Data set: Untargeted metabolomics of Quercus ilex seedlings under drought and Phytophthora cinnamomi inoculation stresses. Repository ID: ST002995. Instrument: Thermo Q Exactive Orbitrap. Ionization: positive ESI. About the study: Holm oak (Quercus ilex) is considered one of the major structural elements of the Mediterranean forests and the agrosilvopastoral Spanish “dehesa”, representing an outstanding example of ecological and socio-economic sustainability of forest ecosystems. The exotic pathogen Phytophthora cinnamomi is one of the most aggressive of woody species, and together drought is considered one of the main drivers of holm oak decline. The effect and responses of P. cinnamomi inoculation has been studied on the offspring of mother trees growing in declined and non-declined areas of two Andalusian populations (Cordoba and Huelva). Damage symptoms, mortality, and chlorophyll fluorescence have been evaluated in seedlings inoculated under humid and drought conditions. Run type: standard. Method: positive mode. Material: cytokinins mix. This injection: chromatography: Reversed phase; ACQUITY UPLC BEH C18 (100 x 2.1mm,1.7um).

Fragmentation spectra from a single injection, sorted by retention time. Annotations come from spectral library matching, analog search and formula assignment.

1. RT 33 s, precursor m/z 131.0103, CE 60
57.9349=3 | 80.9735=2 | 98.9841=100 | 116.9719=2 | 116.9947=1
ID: The ion is C6H4NaO2+. This ion alone may not settle the call.

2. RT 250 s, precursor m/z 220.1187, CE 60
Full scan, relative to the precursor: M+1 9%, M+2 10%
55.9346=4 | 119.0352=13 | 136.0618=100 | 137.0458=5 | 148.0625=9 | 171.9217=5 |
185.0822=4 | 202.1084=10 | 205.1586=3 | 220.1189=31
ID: Neutral formula C10H13N5O ([M+H]+); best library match Zeatin, SMILES CC(=CCNc1ncnc2nc[nH]c12)CO. Ambiguous: Nc1ncnc2c1ncn2C1CCC(O)C1 fits too. Compound class: Organoheterocyclic compounds / Imidazopyrimidines.
Peak assignments: 220.1189: precursor; 202.1084: C10H12N5+ loss of H2O; 185.0822: C10H9N4+ loss of H2O + NH3; 148.0625: C6H6N5+ loss of C4H8O; 136.0618: C5H6N5+ loss of C5H8O; 119.0352: C5H3N4+

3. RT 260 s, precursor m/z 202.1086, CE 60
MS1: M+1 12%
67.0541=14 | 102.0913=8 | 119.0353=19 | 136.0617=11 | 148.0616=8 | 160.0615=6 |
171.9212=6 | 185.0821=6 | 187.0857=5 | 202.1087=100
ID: The ion is C10H12N5+. Class: Imidazopyrimidines.
Peak assignments: 202.1087: precursor; 187.0857: C9H9N5+•; 185.0821: C10H9N4+ loss of NH3; 160.0615: C7H6N5+ loss of C3H6; 148.0616: C6H6N5+ loss of C4H6; 136.0617: C5H6N5+ loss of C5H6; 119.0353: C5H3N4+ loss of C5H9N; 67.0541: C5H7+

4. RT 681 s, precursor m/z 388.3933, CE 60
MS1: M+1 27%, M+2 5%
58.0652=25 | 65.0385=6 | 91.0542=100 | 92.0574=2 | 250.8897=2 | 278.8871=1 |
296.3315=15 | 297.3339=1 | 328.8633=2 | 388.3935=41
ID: The ion is C27H50N+. Class: Benzene and substituted derivatives.
Peak assignments: 388.3935: precursor; 296.3315: C20H42N+ loss of C7H8; 91.0542: C7H7+; 65.0385: C5H5+; 58.0652: C3H8N+
